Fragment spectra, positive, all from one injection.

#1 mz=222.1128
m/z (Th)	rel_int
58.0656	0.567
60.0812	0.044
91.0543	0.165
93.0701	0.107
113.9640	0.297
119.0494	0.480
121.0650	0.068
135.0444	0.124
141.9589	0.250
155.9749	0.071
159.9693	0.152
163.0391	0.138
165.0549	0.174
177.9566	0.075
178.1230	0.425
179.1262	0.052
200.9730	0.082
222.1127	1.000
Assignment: The ion is C12H16NO3+. It comes off at 5.1 min.
Assigned peaks: 222.1127 = C12H16NO3+ (precursor); 178.1230 = C11H16NO+; 165.0549 = C9H9O3+; 163.0391 = C9H7O3+; 135.0444 = C8H7O2+; 121.0650 = C8H9O+; 119.0494 = C8H7O+; 93.0701 = C7H9+; 91.0543 = C7H7+; 60.0812 = C3H10N+; 58.0656 = C3H8N+

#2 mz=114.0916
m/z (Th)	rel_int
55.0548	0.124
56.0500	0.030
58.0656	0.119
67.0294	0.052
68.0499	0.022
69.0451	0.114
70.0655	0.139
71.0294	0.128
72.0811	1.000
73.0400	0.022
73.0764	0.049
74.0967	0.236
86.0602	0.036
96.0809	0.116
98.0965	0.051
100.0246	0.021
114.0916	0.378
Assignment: The ion is C6H12NO+. It comes off at 6.2 min.
Assigned peaks: 114.0916 = C6H12NO+ (precursor); 96.0809 = C6H10N+; 72.0811 = C4H10N+; 70.0655 = C4H8N+; 58.0656 = C3H8N+; 55.0548 = C4H7+

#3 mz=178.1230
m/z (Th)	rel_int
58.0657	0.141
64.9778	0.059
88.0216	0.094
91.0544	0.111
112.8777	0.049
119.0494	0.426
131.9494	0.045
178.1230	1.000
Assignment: The ion is C11H16NO+. It comes off at 4.6 min.
Assigned peaks: 178.1230 = C11H16NO+ (precursor); 119.0494 = C8H7O+; 91.0544 = C7H7+; 58.0657 = C3H8N+
Candidates for C11H16NO [M]+, with the chance of each: trimethyl(phenacyl)azanium, C[N+](C)(C)CC(=O)c1ccccc1, p=30%; (2-formylphenyl)methyl-trimethylazanium, C[N+](C)(C)Cc1ccccc1C=O, p=23%; (3-formylphenyl)methyl-trimethylazanium, C[N+](C)(C)Cc1cccc(C=O)c1, p=8%; (4-formylphenyl)methyl-trimethylazanium, C[N+](C)(C)Cc1ccc(C=O)cc1, p=5%; other, p=34%

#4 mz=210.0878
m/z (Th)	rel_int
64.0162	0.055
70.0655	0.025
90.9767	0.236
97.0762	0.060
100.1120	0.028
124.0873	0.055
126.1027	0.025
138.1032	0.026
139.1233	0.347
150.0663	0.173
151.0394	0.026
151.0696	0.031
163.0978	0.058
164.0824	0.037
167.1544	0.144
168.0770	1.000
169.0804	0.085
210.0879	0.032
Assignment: The ion is C9H12N3O3+. It comes off at 7.2 min.
Assigned peaks: 210.0879 = C9H12N3O3+ (precursor); 168.0770 = C7H10N3O2+; 150.0663 = C7H8N3O+; 124.0873 = C6H10N3+; 97.0762 = C5H9N2+

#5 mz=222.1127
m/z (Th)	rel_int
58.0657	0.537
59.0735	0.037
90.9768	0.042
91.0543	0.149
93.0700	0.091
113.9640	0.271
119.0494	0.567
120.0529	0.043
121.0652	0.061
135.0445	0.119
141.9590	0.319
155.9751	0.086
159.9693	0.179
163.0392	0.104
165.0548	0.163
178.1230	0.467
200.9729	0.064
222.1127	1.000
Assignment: The ion is C12H16NO3+. It comes off at 4.9 min.
Assigned peaks: 222.1127 = C12H16NO3+ (precursor); 178.1230 = C11H16NO+; 165.0548 = C9H9O3+; 163.0392 = C9H7O3+; 135.0445 = C8H7O2+; 121.0652 = C8H9O+; 119.0494 = C8H7O+; 93.0700 = C7H9+; 91.0543 = C7H7+; 58.0657 = C3H8N+

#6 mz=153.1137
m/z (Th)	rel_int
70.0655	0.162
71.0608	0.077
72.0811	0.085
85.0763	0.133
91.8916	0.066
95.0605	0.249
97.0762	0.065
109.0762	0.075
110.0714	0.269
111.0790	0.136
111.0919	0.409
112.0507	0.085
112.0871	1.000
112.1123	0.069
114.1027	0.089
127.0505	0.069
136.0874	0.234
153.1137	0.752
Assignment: The ion is C7H13N4+. It comes off at 7.0 min.
Assigned peaks: 153.1137 = C7H13N4+ (precursor); 136.0874 = C7H10N3+; 114.1027 = C5H12N3+; 112.0871 = C5H10N3+; 111.0919 = C6H11N2+; 110.0714 = C5H8N3+; 109.0762 = C6H9N2+; 97.0762 = C5H9N2+; 95.0605 = C5H7N2+; 85.0763 = C4H9N2+; 72.0811 = C4H10N+; 71.0608 = C3H7N2+; 70.0655 = C4H8N+

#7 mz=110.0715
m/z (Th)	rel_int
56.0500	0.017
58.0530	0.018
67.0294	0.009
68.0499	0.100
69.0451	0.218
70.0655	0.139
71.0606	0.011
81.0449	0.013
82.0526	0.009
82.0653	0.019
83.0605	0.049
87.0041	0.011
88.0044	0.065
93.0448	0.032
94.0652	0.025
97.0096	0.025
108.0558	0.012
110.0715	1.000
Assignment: The ion is C5H8N3+. It comes off at 7.2 min.
Assigned peaks: 110.0715 = C5H8N3+ (precursor); 93.0448 = C5H5N2+; 83.0605 = C4H7N2+; 81.0449 = C4H5N2+; 71.0606 = C3H7N2+; 70.0655 = C4H8N+; 69.0451 = C3H5N2+; 68.0499 = C4H6N+; 67.0294 = C3H3N2+; 56.0500 = C3H6N+

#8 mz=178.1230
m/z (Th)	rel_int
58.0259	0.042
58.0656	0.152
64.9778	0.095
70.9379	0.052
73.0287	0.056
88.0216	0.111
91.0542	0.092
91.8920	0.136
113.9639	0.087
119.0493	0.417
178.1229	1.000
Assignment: The ion is C11H16NO+. It comes off at 5.5 min.
Assigned peaks: 178.1229 = C11H16NO+ (precursor); 119.0493 = C8H7O+; 91.0542 = C7H7+; 58.0656 = C3H8N+
Candidates for C11H16NO [M]+, with the chance of each: trimethyl(phenacyl)azanium, C[N+](C)(C)CC(=O)c1ccccc1, p=30%; (2-formylphenyl)methyl-trimethylazanium, C[N+](C)(C)Cc1ccccc1C=O, p=23%; (3-formylphenyl)methyl-trimethylazanium, C[N+](C)(C)Cc1cccc(C=O)c1, p=8%; (4-formylphenyl)methyl-trimethylazanium, C[N+](C)(C)Cc1ccc(C=O)cc1, p=5%; other, p=34%

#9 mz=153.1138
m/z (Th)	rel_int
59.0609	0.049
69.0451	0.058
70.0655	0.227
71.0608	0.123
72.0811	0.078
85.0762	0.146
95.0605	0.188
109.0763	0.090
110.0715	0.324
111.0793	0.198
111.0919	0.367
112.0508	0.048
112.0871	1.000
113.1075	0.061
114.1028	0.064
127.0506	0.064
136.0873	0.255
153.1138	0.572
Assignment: The ion is C7H13N4+. It comes off at 7.2 min.
Assigned peaks: 153.1138 = C7H13N4+ (precursor); 136.0873 = C7H10N3+; 114.1028 = C5H12N3+; 113.1075 = C6H13N2+; 112.0871 = C5H10N3+; 111.0919 = C6H11N2+; 110.0715 = C5H8N3+; 109.0763 = C6H9N2+; 95.0605 = C5H7N2+; 85.0762 = C4H9N2+; 72.0811 = C4H10N+; 71.0608 = C3H7N2+; 70.0655 = C4H8N+; 69.0451 = C3H5N2+; 59.0609 = C2H7N2+

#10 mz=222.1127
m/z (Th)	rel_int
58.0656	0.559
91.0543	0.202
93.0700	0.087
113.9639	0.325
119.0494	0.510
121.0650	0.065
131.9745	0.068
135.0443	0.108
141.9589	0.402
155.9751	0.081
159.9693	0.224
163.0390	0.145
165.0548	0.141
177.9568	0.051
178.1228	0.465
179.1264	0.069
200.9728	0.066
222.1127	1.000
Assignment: The ion is C12H16NO3+. It comes off at 5.5 min.
Assigned peaks: 222.1127 = C12H16NO3+ (precursor); 178.1228 = C11H16NO+; 165.0548 = C9H9O3+; 163.0390 = C9H7O3+; 135.0443 = C8H7O2+; 121.0650 = C8H9O+; 119.0494 = C8H7O+; 93.0700 = C7H9+; 91.0543 = C7H7+; 58.0656 = C3H8N+

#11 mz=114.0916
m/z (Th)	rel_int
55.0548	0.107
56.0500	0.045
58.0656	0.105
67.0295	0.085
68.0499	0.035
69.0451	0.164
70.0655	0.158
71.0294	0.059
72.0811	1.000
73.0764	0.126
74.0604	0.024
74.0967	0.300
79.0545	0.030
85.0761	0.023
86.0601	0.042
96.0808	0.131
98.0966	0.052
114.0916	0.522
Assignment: The ion is C6H12NO+. It comes off at 6.5 min.
Assigned peaks: 114.0916 = C6H12NO+ (precursor); 96.0808 = C6H10N+; 86.0601 = C4H8NO+; 72.0811 = C4H10N+; 70.0655 = C4H8N+; 58.0656 = C3H8N+; 56.0500 = C3H6N+; 55.0548 = C4H7+

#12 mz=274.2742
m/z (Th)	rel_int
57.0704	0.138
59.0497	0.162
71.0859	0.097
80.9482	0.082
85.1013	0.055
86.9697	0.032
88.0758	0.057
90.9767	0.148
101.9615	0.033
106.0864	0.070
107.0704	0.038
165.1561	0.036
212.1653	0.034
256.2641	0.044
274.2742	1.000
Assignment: The ion is C16H36NO2+. It comes off at 6.2 min.
Assigned peaks: 274.2742 = C16H36NO2+ (precursor); 256.2641 = C16H34NO+; 106.0864 = C4H12NO2+; 88.0758 = C4H10NO+; 85.1013 = C6H13+; 71.0859 = C5H11+; 59.0497 = C3H7O+; 57.0704 = C4H9+
Candidates, with the chance of each: Lauryldiethanolamine, CCCCCCCCCCCCN(CCO)CCO as [M+H]+, p=36%; Palmitic acid, CCCCCCCCCCCCCCCC(=O)O as [M+NH4]+, p=7%; other, p=57%

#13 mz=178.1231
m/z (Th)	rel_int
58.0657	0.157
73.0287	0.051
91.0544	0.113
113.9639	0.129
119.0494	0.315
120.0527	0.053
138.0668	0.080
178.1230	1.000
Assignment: The ion is C11H16NO+. It comes off at 6.5 min.
Assigned peaks: 178.1230 = C11H16NO+ (precursor); 119.0494 = C8H7O+; 91.0544 = C7H7+; 58.0657 = C3H8N+
Candidates for C11H16NO [M]+, with the chance of each: (3-formylphenyl)methyl-trimethylazanium, C[N+](C)(C)Cc1cccc(C=O)c1, p=17%; (2-formylphenyl)methyl-trimethylazanium, C[N+](C)(C)Cc1ccccc1C=O, p=17%; trimethyl(phenacyl)azanium, C[N+](C)(C)CC(=O)c1ccccc1, p=16%; (4-formylphenyl)methyl-trimethylazanium, C[N+](C)(C)Cc1ccc(C=O)cc1, p=4%; other, p=46%

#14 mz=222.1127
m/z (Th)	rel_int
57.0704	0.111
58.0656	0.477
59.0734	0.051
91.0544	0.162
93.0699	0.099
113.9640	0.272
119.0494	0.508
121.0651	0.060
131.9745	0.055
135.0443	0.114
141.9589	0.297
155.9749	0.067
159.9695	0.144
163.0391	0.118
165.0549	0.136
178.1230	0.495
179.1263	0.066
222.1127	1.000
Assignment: The ion is C12H16NO3+. It comes off at 5.3 min.
Assigned peaks: 222.1127 = C12H16NO3+ (precursor); 178.1230 = C11H16NO+; 165.0549 = C9H9O3+; 163.0391 = C9H7O3+; 135.0443 = C8H7O2+; 121.0651 = C8H9O+; 119.0494 = C8H7O+; 93.0699 = C7H9+; 91.0544 = C7H7+; 58.0656 = C3H8N+; 57.0704 = C4H9+

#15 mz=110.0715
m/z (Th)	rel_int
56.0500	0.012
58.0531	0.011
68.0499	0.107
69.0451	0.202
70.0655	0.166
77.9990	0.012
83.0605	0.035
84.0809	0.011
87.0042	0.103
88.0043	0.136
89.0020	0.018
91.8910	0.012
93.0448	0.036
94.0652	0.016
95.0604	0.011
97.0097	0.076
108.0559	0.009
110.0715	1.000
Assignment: The ion is C5H8N3+. It comes off at 7.1 min.
Assigned peaks: 110.0715 = C5H8N3+ (precursor); 93.0448 = C5H5N2+; 83.0605 = C4H7N2+; 70.0655 = C4H8N+; 69.0451 = C3H5N2+; 68.0499 = C4H6N+; 56.0500 = C3H6N+

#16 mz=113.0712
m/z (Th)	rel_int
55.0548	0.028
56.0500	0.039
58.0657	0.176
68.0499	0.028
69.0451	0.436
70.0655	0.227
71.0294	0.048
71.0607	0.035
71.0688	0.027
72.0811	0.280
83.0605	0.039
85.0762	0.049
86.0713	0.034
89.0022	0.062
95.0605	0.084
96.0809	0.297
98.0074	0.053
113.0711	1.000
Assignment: C5H9N2O+; most likely C5H8N2O as [M+H]+. No structure assigned. It comes off at 6.7 min.
Assigned peaks: 113.0711 = C5H9N2O+ (precursor); 95.0605 = C5H7N2+; 85.0762 = C4H9N2+; 83.0605 = C4H7N2+; 71.0607 = C3H7N2+; 70.0655 = C4H8N+; 69.0451 = C3H5N2+; 68.0499 = C4H6N+; 58.0657 = C3H8N+; 56.0500 = C3H6N+; 55.0548 = C4H7+
Candidates for C5H8N2O [M+H]+, with the chance of each: morpholine-4-carbonitrile, N#CN1CCOCC1, p=46%; OCCn1ccnc1, p=8%; 2,3,7,7a-tetrahydroimidazo[5,1-b][1,3]oxazole, C1=NCC2OCCN12, p=3%; other, p=43%

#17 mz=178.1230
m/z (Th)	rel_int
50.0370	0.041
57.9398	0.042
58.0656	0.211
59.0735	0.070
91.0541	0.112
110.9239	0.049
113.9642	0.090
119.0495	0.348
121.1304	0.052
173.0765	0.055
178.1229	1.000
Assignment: The ion is C11H16NO+. It comes off at 6.3 min.
Assigned peaks: 178.1229 = C11H16NO+ (precursor); 119.0495 = C8H7O+; 91.0541 = C7H7+; 58.0656 = C3H8N+
Candidates for C11H16NO [M]+, with the chance of each: (3-formylphenyl)methyl-trimethylazanium, C[N+](C)(C)Cc1cccc(C=O)c1, p=17%; (2-formylphenyl)methyl-trimethylazanium, C[N+](C)(C)Cc1ccccc1C=O, p=17%; trimethyl(phenacyl)azanium, C[N+](C)(C)CC(=O)c1ccccc1, p=16%; (4-formylphenyl)methyl-trimethylazanium, C[N+](C)(C)Cc1ccc(C=O)cc1, p=4%; other, p=46%

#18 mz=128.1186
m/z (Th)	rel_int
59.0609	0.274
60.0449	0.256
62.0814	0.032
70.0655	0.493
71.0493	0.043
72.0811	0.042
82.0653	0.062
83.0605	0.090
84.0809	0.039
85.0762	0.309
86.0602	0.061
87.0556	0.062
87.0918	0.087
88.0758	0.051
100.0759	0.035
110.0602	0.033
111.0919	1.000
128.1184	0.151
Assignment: The ion is C6H14N3+. It comes off at 6.9 min.
Assigned peaks: 128.1184 = C6H14N3+ (precursor); 111.0919 = C6H11N2+; 87.0918 = C4H11N2+; 85.0762 = C4H9N2+; 83.0605 = C4H7N2+; 82.0653 = C5H8N+; 72.0811 = C4H10N+; 70.0655 = C4H8N+; 59.0609 = C2H7N2+
Candidates for C6H13N3 [M+H]+, with the chance of each: 2-(2-methyl-4,5-dihydroimidazol-1-yl)ethanamine, CC1=NCCN1CCN, p=10%; other, p=90%

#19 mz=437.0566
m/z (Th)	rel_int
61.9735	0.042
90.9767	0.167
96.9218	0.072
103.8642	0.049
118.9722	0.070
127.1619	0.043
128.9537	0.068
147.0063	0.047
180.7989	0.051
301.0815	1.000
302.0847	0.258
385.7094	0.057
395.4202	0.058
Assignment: Not annotated. It comes off at 4.6 min.

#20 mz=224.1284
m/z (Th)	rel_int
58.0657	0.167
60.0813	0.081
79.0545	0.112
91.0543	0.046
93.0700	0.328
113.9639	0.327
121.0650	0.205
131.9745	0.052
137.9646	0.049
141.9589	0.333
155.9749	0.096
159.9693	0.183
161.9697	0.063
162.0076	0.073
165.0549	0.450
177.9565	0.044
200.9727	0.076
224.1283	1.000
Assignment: The ion is C12H18NO3+. It comes off at 4.9 min.
Assigned peaks: 224.1283 = C12H18NO3+ (precursor); 165.0549 = C9H9O3+; 121.0650 = C8H9O+; 93.0700 = C7H9+; 91.0543 = C7H7+; 79.0545 = C6H7+; 60.0813 = C3H10N+; 58.0657 = C3H8N+

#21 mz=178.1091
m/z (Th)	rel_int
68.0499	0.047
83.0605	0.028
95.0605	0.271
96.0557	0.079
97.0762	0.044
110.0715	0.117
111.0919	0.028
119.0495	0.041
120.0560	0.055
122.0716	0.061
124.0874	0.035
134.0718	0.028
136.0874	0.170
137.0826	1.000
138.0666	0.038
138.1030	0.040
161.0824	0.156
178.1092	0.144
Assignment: The ion is C8H12N5+. It comes off at 7.2 min.
Assigned peaks: 178.1092 = C8H12N5+ (precursor); 161.0824 = C8H9N4+; 137.0826 = C6H9N4+; 136.0874 = C7H10N3+; 122.0716 = C6H8N3+; 120.0560 = C6H6N3+; 110.0715 = C5H8N3+; 97.0762 = C5H9N2+; 96.0557 = C4H6N3+; 95.0605 = C5H7N2+; 68.0499 = C4H6N+

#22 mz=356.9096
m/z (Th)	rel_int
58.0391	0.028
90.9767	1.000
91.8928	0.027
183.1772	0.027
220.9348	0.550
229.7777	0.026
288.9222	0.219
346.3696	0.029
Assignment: Unassigned. It comes off at 5.9 min.

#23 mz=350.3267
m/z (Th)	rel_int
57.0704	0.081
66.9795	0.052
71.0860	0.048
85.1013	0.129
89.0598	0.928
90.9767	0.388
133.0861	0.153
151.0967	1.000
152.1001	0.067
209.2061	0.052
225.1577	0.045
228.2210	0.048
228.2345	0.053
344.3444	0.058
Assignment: C19H44NO4+; most likely C19H40O4 as [M+NH4]+. No structure assigned. Likely class: Organooxygen compounds. It comes off at 6.5 min.
Assigned peaks: 151.0967 = C6H15O4+; 85.1013 = C6H13+; 71.0860 = C5H11+; 57.0704 = C4H9+
Candidates for C19H40O4 [M+NH4]+, with the chance of each: 2-[2-(2-tridecoxyethoxy)ethoxy]ethanol, CCCCCCCCCCCCCOCCOCCOCCO, p=50%; 2-[2-(2-tridecan-2-yloxyethoxy)ethoxy]ethanol, CCCCCCCCCCCC(C)OCCOCCOCCO, p=9%; other, p=41%

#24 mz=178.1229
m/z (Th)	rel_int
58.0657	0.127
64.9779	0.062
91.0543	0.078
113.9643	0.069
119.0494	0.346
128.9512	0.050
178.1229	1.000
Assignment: The ion is C11H16NO+. It comes off at 5.7 min.
Assigned peaks: 178.1229 = C11H16NO+ (precursor); 119.0494 = C8H7O+; 91.0543 = C7H7+; 58.0657 = C3H8N+
Candidates for C11H16NO [M]+, with the chance of each: trimethyl(phenacyl)azanium, C[N+](C)(C)CC(=O)c1ccccc1, p=26%; (2-formylphenyl)methyl-trimethylazanium, C[N+](C)(C)Cc1ccccc1C=O, p=20%; (3-formylphenyl)methyl-trimethylazanium, C[N+](C)(C)Cc1cccc(C=O)c1, p=13%; [(E)-2-(4-hydroxyphenyl)ethenyl]-trimethylazanium, C[N+](C)(C)C=Cc1ccc(O)cc1, p=12%; (4-formylphenyl)methyl-trimethylazanium, C[N+](C)(C)Cc1ccc(C=O)cc1, p=5%; other, p=24%

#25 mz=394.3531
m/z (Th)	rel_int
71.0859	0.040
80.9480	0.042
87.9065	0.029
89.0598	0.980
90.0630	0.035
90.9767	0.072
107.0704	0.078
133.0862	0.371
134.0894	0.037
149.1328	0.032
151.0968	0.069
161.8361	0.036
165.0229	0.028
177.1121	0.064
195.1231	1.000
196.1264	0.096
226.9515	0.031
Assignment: C21H48NO5+; most likely C21H44O5 as [M+NH4]+. No structure assigned. It comes off at 6.5 min.
Assigned peaks: 195.1231 = C8H19O5+; 151.0968 = C6H15O4+; 107.0704 = C4H11O3+
Candidates for C21H44O5 [M+NH4]+, with the chance of each: 2-[2-[2-(2-tridecoxyethoxy)ethoxy]ethoxy]ethanol, CCCCCCCCCCCCCOCCOCCOCCOCCO, p=13%; 2-[2-[2-(2-tridecan-7-yloxyethoxy)ethoxy]ethoxy]ethanol, CCCCCCC(CCCCCC)OCCOCCOCCOCCO, p=6%; CCCCCCCCCCCC(C)OCCOCCOCCOCCO (in silico), p=4%; other, p=77%

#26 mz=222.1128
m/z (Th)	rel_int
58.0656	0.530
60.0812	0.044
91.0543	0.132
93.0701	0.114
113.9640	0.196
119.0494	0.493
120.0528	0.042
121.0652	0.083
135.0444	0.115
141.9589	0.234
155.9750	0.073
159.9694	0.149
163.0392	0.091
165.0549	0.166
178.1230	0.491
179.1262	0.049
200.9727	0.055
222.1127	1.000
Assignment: The ion is C12H16NO3+. It comes off at 4.8 min.
Assigned peaks: 222.1127 = C12H16NO3+ (precursor); 178.1230 = C11H16NO+; 165.0549 = C9H9O3+; 163.0392 = C9H7O3+; 135.0444 = C8H7O2+; 121.0652 = C8H9O+; 119.0494 = C8H7O+; 93.0701 = C7H9+; 91.0543 = C7H7+; 60.0812 = C3H10N+; 58.0656 = C3H8N+

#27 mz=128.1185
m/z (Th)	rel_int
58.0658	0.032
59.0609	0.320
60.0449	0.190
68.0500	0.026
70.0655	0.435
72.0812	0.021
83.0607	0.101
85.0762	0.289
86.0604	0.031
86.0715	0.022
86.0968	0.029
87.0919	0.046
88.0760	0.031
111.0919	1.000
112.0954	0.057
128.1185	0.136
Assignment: The ion is C6H14N3+. It comes off at 7.0 min.
Assigned peaks: 128.1185 = C6H14N3+ (precursor); 111.0919 = C6H11N2+; 87.0919 = C4H11N2+; 85.0762 = C4H9N2+; 83.0607 = C4H7N2+; 70.0655 = C4H8N+; 59.0609 = C2H7N2+
Candidates for C6H13N3 [M+H]+, with the chance of each: 2-(2-methyl-4,5-dihydroimidazol-1-yl)ethanamine, CC1=NCCN1CCN, p=10%; other, p=90%

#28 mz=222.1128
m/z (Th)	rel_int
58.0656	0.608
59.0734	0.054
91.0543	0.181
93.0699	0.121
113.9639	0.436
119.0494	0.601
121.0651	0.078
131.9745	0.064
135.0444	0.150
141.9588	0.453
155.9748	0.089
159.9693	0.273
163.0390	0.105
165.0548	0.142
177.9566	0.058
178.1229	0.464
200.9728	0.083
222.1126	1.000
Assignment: The ion is C12H16NO3+. It comes off at 5.7 min.
Assigned peaks: 222.1126 = C12H16NO3+ (precursor); 178.1229 = C11H16NO+; 165.0548 = C9H9O3+; 163.0390 = C9H7O3+; 135.0444 = C8H7O2+; 121.0651 = C8H9O+; 119.0494 = C8H7O+; 93.0699 = C7H9+; 91.0543 = C7H7+; 58.0656 = C3H8N+

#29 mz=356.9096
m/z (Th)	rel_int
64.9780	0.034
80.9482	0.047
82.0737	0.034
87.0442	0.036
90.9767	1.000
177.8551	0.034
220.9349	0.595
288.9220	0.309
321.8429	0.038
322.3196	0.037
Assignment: Unassigned. It comes off at 6.0 min.

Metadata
Sample origin: Homo sapiens
Acquired on: Q Exactive
This injection: material: serum
Data set: U19 T1000 Serum Untargeted Metabolomics
